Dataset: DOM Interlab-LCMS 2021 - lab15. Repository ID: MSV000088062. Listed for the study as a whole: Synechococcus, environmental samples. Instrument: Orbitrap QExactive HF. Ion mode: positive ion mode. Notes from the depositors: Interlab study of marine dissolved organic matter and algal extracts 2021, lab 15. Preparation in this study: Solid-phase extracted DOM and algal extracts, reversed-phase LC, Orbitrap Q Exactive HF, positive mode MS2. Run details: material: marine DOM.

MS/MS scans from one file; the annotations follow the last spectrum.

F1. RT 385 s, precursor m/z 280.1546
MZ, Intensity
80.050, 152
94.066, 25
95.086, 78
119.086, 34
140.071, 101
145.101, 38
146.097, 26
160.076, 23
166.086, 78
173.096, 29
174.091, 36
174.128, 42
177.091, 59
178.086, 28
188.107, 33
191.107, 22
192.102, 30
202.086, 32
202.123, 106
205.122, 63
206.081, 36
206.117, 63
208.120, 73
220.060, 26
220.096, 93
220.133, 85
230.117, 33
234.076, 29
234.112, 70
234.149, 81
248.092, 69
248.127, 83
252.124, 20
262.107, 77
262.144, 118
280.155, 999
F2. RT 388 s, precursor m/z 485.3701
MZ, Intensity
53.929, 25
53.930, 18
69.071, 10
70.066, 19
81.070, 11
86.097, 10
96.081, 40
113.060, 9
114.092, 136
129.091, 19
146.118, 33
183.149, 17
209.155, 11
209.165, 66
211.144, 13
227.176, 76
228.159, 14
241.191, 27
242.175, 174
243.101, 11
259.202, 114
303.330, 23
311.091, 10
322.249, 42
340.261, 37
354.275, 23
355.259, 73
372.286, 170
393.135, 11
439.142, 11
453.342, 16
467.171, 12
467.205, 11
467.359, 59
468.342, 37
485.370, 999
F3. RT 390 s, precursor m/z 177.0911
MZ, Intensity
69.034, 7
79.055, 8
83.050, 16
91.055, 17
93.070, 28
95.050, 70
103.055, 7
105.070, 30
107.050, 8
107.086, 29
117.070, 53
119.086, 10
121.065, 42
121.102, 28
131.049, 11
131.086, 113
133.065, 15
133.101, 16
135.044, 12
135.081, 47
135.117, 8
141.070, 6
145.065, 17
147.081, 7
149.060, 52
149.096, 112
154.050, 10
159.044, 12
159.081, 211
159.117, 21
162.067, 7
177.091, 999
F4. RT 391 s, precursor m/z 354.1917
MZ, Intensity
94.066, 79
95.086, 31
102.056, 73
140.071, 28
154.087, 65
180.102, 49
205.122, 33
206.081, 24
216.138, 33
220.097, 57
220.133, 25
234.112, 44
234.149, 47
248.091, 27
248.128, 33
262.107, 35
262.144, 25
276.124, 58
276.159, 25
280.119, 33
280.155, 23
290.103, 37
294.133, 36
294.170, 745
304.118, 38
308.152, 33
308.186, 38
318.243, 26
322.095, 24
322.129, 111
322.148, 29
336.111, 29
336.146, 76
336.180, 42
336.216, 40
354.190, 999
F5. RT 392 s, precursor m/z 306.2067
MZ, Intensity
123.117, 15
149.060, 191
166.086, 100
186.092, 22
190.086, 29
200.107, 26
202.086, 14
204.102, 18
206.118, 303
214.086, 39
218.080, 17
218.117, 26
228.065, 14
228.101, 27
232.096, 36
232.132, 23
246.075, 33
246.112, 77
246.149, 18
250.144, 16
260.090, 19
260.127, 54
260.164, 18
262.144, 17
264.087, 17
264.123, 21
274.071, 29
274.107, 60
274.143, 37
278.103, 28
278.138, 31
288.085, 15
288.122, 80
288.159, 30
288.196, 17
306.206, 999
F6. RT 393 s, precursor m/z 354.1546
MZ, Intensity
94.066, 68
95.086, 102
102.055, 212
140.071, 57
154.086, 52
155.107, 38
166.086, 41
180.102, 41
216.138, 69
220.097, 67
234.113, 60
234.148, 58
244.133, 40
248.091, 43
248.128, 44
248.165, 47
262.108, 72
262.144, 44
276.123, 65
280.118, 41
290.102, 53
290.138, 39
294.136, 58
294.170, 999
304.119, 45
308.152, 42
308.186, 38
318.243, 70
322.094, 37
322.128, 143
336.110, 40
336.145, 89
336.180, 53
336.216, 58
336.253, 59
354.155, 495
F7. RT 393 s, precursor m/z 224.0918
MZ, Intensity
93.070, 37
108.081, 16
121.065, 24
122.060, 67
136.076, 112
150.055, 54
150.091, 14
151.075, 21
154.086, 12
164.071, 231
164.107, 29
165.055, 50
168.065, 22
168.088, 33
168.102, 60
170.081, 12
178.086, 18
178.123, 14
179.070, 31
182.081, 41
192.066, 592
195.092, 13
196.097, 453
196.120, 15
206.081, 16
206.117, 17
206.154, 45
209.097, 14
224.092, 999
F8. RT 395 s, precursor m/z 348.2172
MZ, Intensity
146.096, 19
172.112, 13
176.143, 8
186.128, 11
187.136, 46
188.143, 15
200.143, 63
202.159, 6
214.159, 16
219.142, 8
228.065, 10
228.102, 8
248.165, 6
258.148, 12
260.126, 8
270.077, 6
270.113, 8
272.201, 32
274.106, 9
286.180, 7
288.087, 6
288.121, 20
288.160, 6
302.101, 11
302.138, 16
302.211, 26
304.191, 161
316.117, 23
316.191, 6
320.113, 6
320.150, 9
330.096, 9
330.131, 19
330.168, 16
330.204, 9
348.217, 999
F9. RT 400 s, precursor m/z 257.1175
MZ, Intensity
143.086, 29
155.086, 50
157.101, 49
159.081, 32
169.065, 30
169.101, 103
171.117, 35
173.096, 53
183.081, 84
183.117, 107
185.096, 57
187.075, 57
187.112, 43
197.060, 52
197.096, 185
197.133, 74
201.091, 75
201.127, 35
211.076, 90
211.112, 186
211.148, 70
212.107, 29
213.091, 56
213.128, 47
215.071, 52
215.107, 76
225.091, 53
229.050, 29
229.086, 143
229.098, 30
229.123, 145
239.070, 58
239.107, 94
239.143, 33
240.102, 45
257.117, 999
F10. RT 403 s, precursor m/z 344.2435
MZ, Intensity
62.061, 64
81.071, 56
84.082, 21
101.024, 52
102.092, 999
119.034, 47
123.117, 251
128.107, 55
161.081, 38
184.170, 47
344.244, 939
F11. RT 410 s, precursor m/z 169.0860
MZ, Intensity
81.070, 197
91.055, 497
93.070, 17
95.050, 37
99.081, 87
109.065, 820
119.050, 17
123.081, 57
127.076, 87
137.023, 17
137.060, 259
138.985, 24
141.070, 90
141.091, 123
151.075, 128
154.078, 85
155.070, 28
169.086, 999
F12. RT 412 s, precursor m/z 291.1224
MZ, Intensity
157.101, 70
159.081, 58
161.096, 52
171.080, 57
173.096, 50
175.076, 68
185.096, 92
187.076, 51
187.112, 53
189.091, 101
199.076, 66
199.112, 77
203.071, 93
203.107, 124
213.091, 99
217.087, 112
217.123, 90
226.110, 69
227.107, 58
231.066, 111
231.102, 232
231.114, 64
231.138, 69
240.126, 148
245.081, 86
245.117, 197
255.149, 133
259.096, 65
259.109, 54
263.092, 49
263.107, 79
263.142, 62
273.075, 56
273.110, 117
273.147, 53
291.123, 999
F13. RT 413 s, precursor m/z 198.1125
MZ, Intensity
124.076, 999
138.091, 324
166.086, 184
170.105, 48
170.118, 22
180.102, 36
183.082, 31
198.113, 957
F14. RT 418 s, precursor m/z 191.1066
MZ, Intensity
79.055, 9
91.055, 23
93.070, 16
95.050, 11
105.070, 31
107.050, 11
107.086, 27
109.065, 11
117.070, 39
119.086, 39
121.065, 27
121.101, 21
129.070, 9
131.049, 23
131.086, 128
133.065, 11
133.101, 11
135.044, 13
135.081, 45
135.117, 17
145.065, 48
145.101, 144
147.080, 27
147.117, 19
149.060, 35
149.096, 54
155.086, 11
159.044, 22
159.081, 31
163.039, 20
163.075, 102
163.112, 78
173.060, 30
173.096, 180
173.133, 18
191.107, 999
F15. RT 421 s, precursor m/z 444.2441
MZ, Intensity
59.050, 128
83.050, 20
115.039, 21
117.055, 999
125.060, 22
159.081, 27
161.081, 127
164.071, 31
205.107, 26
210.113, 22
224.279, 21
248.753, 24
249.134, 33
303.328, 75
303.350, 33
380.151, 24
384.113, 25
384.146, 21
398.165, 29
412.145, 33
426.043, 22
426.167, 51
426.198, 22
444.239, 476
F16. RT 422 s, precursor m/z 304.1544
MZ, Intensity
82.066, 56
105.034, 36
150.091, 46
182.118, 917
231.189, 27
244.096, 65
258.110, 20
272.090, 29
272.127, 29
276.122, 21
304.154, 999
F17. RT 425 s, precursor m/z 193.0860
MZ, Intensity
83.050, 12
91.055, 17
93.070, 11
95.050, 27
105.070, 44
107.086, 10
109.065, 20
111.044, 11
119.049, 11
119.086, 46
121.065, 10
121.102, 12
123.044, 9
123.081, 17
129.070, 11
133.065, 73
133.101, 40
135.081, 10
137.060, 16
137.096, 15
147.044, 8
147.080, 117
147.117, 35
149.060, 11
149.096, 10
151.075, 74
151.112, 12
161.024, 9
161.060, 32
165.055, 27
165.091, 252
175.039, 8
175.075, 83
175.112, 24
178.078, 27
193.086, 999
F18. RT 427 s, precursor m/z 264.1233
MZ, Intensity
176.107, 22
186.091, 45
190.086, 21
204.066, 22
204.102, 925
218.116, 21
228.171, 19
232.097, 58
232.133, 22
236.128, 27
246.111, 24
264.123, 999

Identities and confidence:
F1 (280.1546): Composition C15H22NO4+; not identified further. May be an in-source fragment.
Annotated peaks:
m/z 80.050 C5H6N+
m/z 94.066 C6H8N+
m/z 95.086 C7H11+
m/z 119.086 C9H11+
m/z 140.071 C7H10NO2+
m/z 145.101 C11H13+
m/z 146.097 C10H12N+
m/z 160.076 C10H10NO+
m/z 166.086 C9H12NO2+
m/z 173.096 C12H13O+
m/z 174.091 C11H12NO+
m/z 174.128 C12H16N+
m/z 177.091 C11H13O2+
m/z 178.086 C10H12NO2+
m/z 188.107 C12H14NO+ (C3H8O3 lost)
m/z 191.107 C12H15O2+ (C3H7NO2 lost)
m/z 192.102 C11H14NO2+ (C4H8O2 lost)
m/z 202.086 C12H12NO2+ (C3H10O2 lost)
m/z 202.123 C13H16NO+ (C2H6O3 lost)
m/z 205.122 C13H17O2+ (C2H5NO2 lost)
m/z 206.081 C11H12NO3+ (C4H10O lost)
m/z 206.117 C12H16NO2+ (C3H6O2 lost)
m/z 220.133 C13H18NO2+ (C2H4O2 lost)
m/z 230.117 C14H16NO2+ (CH6O2 lost)
m/z 252.124 C13H18NO4+ (C2H4 lost)
m/z 280.155 C15H22NO4+ precursor
F2 (485.3701): Likely formula C25H48N4O5 ([M+H]+, ion C25H49N4O5+).
Annotated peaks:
m/z 69.071 C5H9+
m/z 70.066 C4H8N+
m/z 81.070 C6H9+
m/z 86.097 C5H12N+
m/z 96.081 C6H10N+
m/z 113.060 C6H9O2+
m/z 114.092 C6H12NO+
m/z 129.091 C7H13O2+
m/z 146.118 C7H16NO2+
m/z 183.149 C10H19N2O+
m/z 209.155 C13H21O2+
m/z 209.165 C12H21N2O+
m/z 211.144 C11H19N2O2+
m/z 227.176 C12H23N2O2+
m/z 228.159 C12H22NO3+
m/z 241.191 C13H25N2O2+
m/z 242.175 C13H24NO3+
m/z 259.202 C13H27N2O3+
m/z 322.249 C18H32N3O2+
m/z 340.261 C18H34N3O3+
m/z 354.275 C19H36N3O3+
m/z 355.259 C19H35N2O4+
m/z 372.286 C19H38N3O4+
m/z 467.359 C25H47N4O4+ (H2O lost)
m/z 485.370 C25H49N4O5+ precursor
Chance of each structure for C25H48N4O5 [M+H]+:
COC(=O)CCCCCNC(=O)CCCCCNC(=O)CCCCCNC(=O)CCCCCN (in silico), p=0.21
other, p=0.79
F3 (177.0911): Composition C11H13O2+; not identified further.
Annotated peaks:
m/z 83.050 C5H7O+ (C6H6O lost)
m/z 91.055 C7H7+ (C4H6O2 lost)
m/z 93.070 C7H9+ (C4H4O2 lost)
m/z 95.050 C6H7O+ (C5H6O lost)
m/z 105.070 C8H9+ (C3H4O2 lost)
m/z 107.086 C8H11+ (C3H2O2 lost)
m/z 117.070 C9H9+ (C2H4O2 lost)
m/z 119.086 C9H11+ (C2H2O2 lost)
m/z 121.065 C8H9O+ (C3H4O lost)
m/z 121.102 C9H13+ (C2O2 lost)
m/z 131.049 C9H7O+ (C2H6O lost)
m/z 131.086 C10H11+ (CH2O2 lost)
m/z 133.065 C9H9O+ (C2H4O lost)
m/z 133.101 C10H13+ (CO2 lost)
m/z 135.044 C8H7O2+ (C3H6 lost)
m/z 135.081 C9H11O+ (C2H2O lost)
m/z 145.065 C10H9O+ (CH4O lost)
m/z 149.060 C9H9O2+ (C2H4 lost)
m/z 149.096 C10H13O+ (CO lost)
m/z 159.081 C11H11O+ (H2O lost)
m/z 177.091 C11H13O2+ precursor
F4 (354.1917): Best ion formula, uncertain: C18H28NO6+.
Annotated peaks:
m/z 94.066 C6H8N+
m/z 95.086 C7H11+
m/z 102.056 C4H8NO2+
m/z 154.087 C8H12NO2+
m/z 180.102 C10H14NO2+
m/z 205.122 C13H17O2+
m/z 216.138 C14H18NO+
m/z 220.097 C12H14NO3+
m/z 234.112 C13H16NO3+
m/z 234.149 C14H20NO2+
m/z 276.124 C15H18NO4+ (C3H10O2 lost)
m/z 280.119 C14H18NO5+ (C4H10O lost)
m/z 294.170 C16H24NO4+ (C2H4O2 lost)
m/z 308.186 C17H26NO4+ (CH2O2 lost)
m/z 336.180 C18H26NO5+ (H2O lost)
m/z 354.190 C18H28NO6+ precursor
F5 (306.2067): Likely formula C18H27NO3 ([M+H]+, ion C18H28NO3+).
Annotated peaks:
m/z 123.117 C9H15+
m/z 149.060 C9H9O2+
m/z 166.086 C9H12NO2+
m/z 190.086 C11H12NO2+
m/z 204.102 C12H14NO2+
m/z 206.118 C12H16NO2+
m/z 250.144 C14H20NO3+ (C4H8 lost)
m/z 306.206 C18H28NO3+ precursor
Chance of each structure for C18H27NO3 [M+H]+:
CC1(C)CC(O)CC(C)(C)N1CCOC(=O)c1ccccc1 (in silico), p=0.13
other, p=0.87
F6 (354.1546): Likely formula C17H23NO7 ([M+H]+, ion C17H24NO7+).
Annotated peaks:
m/z 94.066 C6H8N+
m/z 95.086 C7H11+
m/z 102.055 C4H8NO2+
m/z 140.071 C7H10NO2+
m/z 154.086 C8H12NO2+
m/z 166.086 C9H12NO2+
m/z 180.102 C10H14NO2+
m/z 216.138 C14H18NO+
m/z 220.097 C12H14NO3+
m/z 234.113 C13H16NO3+
m/z 244.133 C15H18NO2+
m/z 248.128 C14H18NO3+
m/z 248.165 C15H22NO2+
m/z 262.108 C14H16NO4+ (C3H8O3 lost)
m/z 262.144 C15H20NO3+ (C2H4O4 lost)
m/z 280.118 C14H18NO5+ (C3H6O2 lost)
m/z 294.136 C15H20NO5+ (C2H4O2 lost)
m/z 304.119 C16H18NO5+ (CH6O2 lost)
m/z 336.145 C17H22NO6+ (H2O lost)
m/z 354.155 C17H24NO7+ precursor
F7 (224.0918): Composition C11H14NO4+; not identified further.
Annotated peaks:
m/z 93.070 C7H9+
m/z 121.065 C8H9O+
m/z 122.060 C7H8NO+
m/z 136.076 C8H10NO+ (C3H4O3 lost)
m/z 150.055 C8H8NO2+ (C3H6O2 lost)
m/z 164.071 C9H10NO2+ (C2H4O2 lost)
m/z 165.055 C9H9O3+ (C2H5NO lost)
m/z 168.102 C9H14NO2+ (C2O2 lost)
m/z 179.070 C10H11O3+ (CH3NO lost)
m/z 182.081 C9H12NO3+ (C2H2O lost)
m/z 192.066 C10H10NO3+ (CH4O lost)
m/z 196.097 C10H14NO3+ (CO lost)
m/z 224.092 C11H14NO4+ precursor
F8 (348.2172): Composition C20H30NO4+; not identified further.
Annotated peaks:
m/z 146.096 C10H12N+
m/z 172.112 C12H14N+
m/z 176.143 C12H18N+
m/z 186.128 C13H16N+
m/z 187.136 C13H17N+•
m/z 188.143 C13H18N+
m/z 200.143 C14H18N+
m/z 214.159 C15H20N+
m/z 272.201 C18H26NO+ (C2H4O3 lost)
m/z 286.180 C18H24NO2+ (C2H6O2 lost)
m/z 302.211 C19H28NO2+ (CH2O2 lost)
m/z 304.191 C18H26NO3+ (C2H4O lost)
m/z 348.217 C20H30NO4+ precursor
F9 (257.1175): Composition C16H17O3+; not identified further.
Annotated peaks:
m/z 143.086 C11H11+
m/z 155.086 C12H11+
m/z 157.101 C12H13+
m/z 159.081 C11H11O+ (C5H6O2 lost)
m/z 169.065 C12H9O+ (C4H8O2 lost)
m/z 169.101 C13H13+ (C3H4O3 lost)
m/z 171.117 C13H15+ (C3H2O3 lost)
m/z 173.096 C12H13O+ (C4H4O2 lost)
m/z 183.081 C13H11O+ (C3H6O2 lost)
m/z 183.117 C14H15+ (C2H2O3 lost)
m/z 185.096 C13H13O+ (C3H4O2 lost)
m/z 187.075 C12H11O2+ (C4H6O lost)
m/z 187.112 C13H15O+ (C3H2O2 lost)
m/z 197.060 C13H9O2+ (C3H8O lost)
m/z 197.096 C14H13O+ (C2H4O2 lost)
m/z 201.091 C13H13O2+ (C3H4O lost)
m/z 201.127 C14H17O+ (C2O2 lost)
m/z 211.076 C14H11O2+ (C2H6O lost)
m/z 211.112 C15H15O+ (CH2O2 lost)
m/z 213.091 C14H13O2+ (C2H4O lost)
m/z 213.128 C15H17O+ (CO2 lost)
m/z 215.071 C13H11O3+ (C3H6 lost)
m/z 215.107 C14H15O2+ (C2H2O lost)
m/z 225.091 C15H13O2+ (CH4O lost)
m/z 229.086 C14H13O3+ (C2H4 lost)
m/z 229.123 C15H17O2+ (CO lost)
m/z 239.107 C16H15O2+ (H2O lost)
m/z 257.117 C16H17O3+ precursor
F10 (344.2435): Likely formula C18H33NO5 ([M+H]+, ion C18H34NO5+).
Annotated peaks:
m/z 62.061 C2H8NO+
m/z 81.071 C6H9+
m/z 101.024 C4H5O3+
m/z 102.092 C5H12NO+
m/z 119.034 C4H7O4+
m/z 123.117 C9H15+
m/z 128.107 C7H14NO+
m/z 184.170 C11H22NO+
m/z 344.244 C18H34NO5+ precursor
Chance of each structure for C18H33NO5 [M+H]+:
CCCOC(=O)CCC(=O)OC1CC(C)(C)N(CCO)C(C)(C)C1 (in silico), p=0.07
CC(C)OC(=O)CCC(=O)OC1CC(C)(C)N(CCO)C(C)(C)C1 (in silico), p=0.04
other, p=0.89
F11 (169.0860): Composition C9H13O3+; not identified further.
Annotated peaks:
m/z 81.070 C6H9+ (C3H4O3 lost)
m/z 91.055 C7H7+ (C2H6O3 lost)
m/z 95.050 C6H7O+ (C3H6O2 lost)
m/z 99.081 C6H11O+ (C3H2O2 lost)
m/z 109.065 C7H9O+ (C2H4O2 lost)
m/z 123.081 C8H11O+ (CH2O2 lost)
m/z 127.076 C7H11O2+ (C2H2O lost)
m/z 137.060 C8H9O2+ (CH4O lost)
m/z 141.091 C8H13O2+ (CO lost)
m/z 151.075 C9H11O2+ (H2O lost)
m/z 169.086 C9H13O3+ precursor
F12 (291.1224): Composition C16H19O5+; not identified further.
Annotated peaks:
m/z 157.101 C12H13+
m/z 159.081 C11H11O+
m/z 161.096 C11H13O+
m/z 171.080 C12H11O+
m/z 173.096 C12H13O+
m/z 175.076 C11H11O2+
m/z 185.096 C13H13O+
m/z 187.076 C12H11O2+
m/z 187.112 C13H15O+
m/z 189.091 C12H13O2+
m/z 199.076 C13H11O2+ (C3H8O3 lost)
m/z 199.112 C14H15O+ (C2H4O4 lost)
m/z 203.071 C12H11O3+ (C4H8O2 lost)
m/z 203.107 C13H15O2+ (C3H4O3 lost)
m/z 213.091 C14H13O2+ (C2H6O3 lost)
m/z 217.087 C13H13O3+ (C3H6O2 lost)
m/z 217.123 C14H17O2+ (C2H2O3 lost)
m/z 227.107 C15H15O2+ (CH2O2 + H2O lost)
m/z 231.066 C13H11O4+ (C3H8O lost)
m/z 231.102 C14H15O3+ (C2H4O2 lost)
m/z 245.081 C14H13O4+ (C2H6O lost)
m/z 245.117 C15H17O3+ (CH2O2 lost)
m/z 263.092 C14H15O5+ (C2H4 lost)
m/z 291.123 C16H19O5+ precursor
F13 (198.1125): Likely formula C10H15NO3 ([M+H]+, ion C10H16NO3+).
Annotated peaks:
m/z 124.076 C7H10NO+ (C3H6O2 lost)
m/z 138.091 C8H12NO+ (C2H4O2 lost)
m/z 166.086 C9H12NO2+ (CH4O lost)
m/z 198.113 C10H16NO3+ precursor
F14 (191.1066): Composition C12H15O2+; not identified further.
Annotated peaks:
m/z 79.055 C6H7+
m/z 91.055 C7H7+
m/z 93.070 C7H9+ (C5H6O2 lost)
m/z 95.050 C6H7O+ (C6H8O lost)
m/z 105.070 C8H9+ (C4H6O2 lost)
m/z 107.050 C7H7O+ (C5H8O lost)
m/z 107.086 C8H11+ (C4H4O2 lost)
m/z 109.065 C7H9O+ (C5H6O lost)
m/z 117.070 C9H9+ (C3H6O2 lost)
m/z 119.086 C9H11+ (C3H4O2 lost)
m/z 121.065 C8H9O+ (C4H6O lost)
m/z 121.101 C9H13+ (C3H2O2 lost)
m/z 129.070 C10H9+ (C2H6O2 lost)
m/z 131.049 C9H7O+ (C3H8O lost)
m/z 131.086 C10H11+ (C2H4O2 lost)
m/z 133.065 C9H9O+ (C3H6O lost)
m/z 133.101 C10H13+ (C2H2O2 lost)
m/z 135.044 C8H7O2+ (C4H8 lost)
m/z 135.081 C9H11O+ (C3H4O lost)
m/z 135.117 C10H15+ (C2O2 lost)
m/z 145.065 C10H9O+ (C2H6O lost)
m/z 145.101 C11H13+ (CH2O2 lost)
m/z 147.080 C10H11O+ (C2H4O lost)
m/z 147.117 C11H15+ (CO2 lost)
m/z 149.060 C9H9O2+ (C3H6 lost)
m/z 149.096 C10H13O+ (C2H2O lost)
m/z 155.086 C12H11+ (2 H2O lost)
m/z 159.081 C11H11O+ (CH4O lost)
m/z 163.075 C10H11O2+ (C2H4 lost)
m/z 163.112 C11H15O+ (CO lost)
m/z 173.096 C12H13O+ (H2O lost)
m/z 191.107 C12H15O2+ precursor
F15 (444.2441): Likely formula C18H34O11 ([M+NH4]+, ion C18H38NO11+). Likely class: Carboxylic acids and derivatives.
Annotated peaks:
m/z 59.050 C3H7O+
m/z 117.055 C5H9O3+
m/z 161.081 C7H13O4+
Chance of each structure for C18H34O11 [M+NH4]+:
COC(=O)COCCOCCOCCOCCOCCOCCOCC(=O)OC, p=0.46
O=C(O)CCOCCOCCOCCOCCOCCOCCOCCC(=O)O, p=0.05
other, p=0.49
F16 (304.1544): Level 2: Cocaine | C17H21NO4 | [M+H]+ | COC(=O)C1C(OC(=O)c2ccccc2)CC2CCC1N2C.
Annotated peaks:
m/z 82.066 C5H8N+
m/z 105.034 C7H5O+ benzoyl
m/z 150.091 C9H12NO+
m/z 182.118 C10H16NO2+ from *C1CC2CCC(C1C(=O)OC)N2C
m/z 304.154 C17H22NO4+ precursor
F17 (193.0860): Composition C11H13O3+; not identified further.
Annotated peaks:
m/z 83.050 C5H7O+
m/z 91.055 C7H7+
m/z 93.070 C7H9+
m/z 95.050 C6H7O+ (C5H6O2 lost)
m/z 105.070 C8H9+ (C3H4O3 lost)
m/z 109.065 C7H9O+ (C4H4O2 lost)
m/z 111.044 C6H7O2+ (C5H6O lost)
m/z 119.049 C8H7O+ (C3H6O2 lost)
m/z 119.086 C9H11+ (C2H2O3 lost)
m/z 121.065 C8H9O+ (C3H4O2 lost)
m/z 121.102 C9H13+ (C2O3 lost)
m/z 123.081 C8H11O+ (C3H2O2 lost)
m/z 129.070 C10H9+ (CH2O2 + H2O lost)
m/z 133.065 C9H9O+ (C2H4O2 lost)
m/z 135.081 C9H11O+ (C2H2O2 lost)
m/z 137.060 C8H9O2+ (C3H4O lost)
m/z 137.096 C9H13O+ (C2O2 lost)
m/z 147.080 C10H11O+ (CH2O2 lost)
m/z 149.060 C9H9O2+ (C2H4O lost)
m/z 151.075 C9H11O2+ (C2H2O lost)
m/z 161.060 C10H9O2+ (CH4O lost)
m/z 165.055 C9H9O3+ (C2H4 lost)
m/z 165.091 C10H13O2+ (CO lost)
m/z 175.075 C11H11O2+ (H2O lost)
m/z 193.086 C11H13O3+ precursor
F18 (264.1233): Composition C14H18NO4+; not identified further.
Annotated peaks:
m/z 186.091 C12H12NO+ (C2H6O3 lost)
m/z 204.102 C12H14NO2+ (C2H4O2 lost)
m/z 264.123 C14H18NO4+ precursor
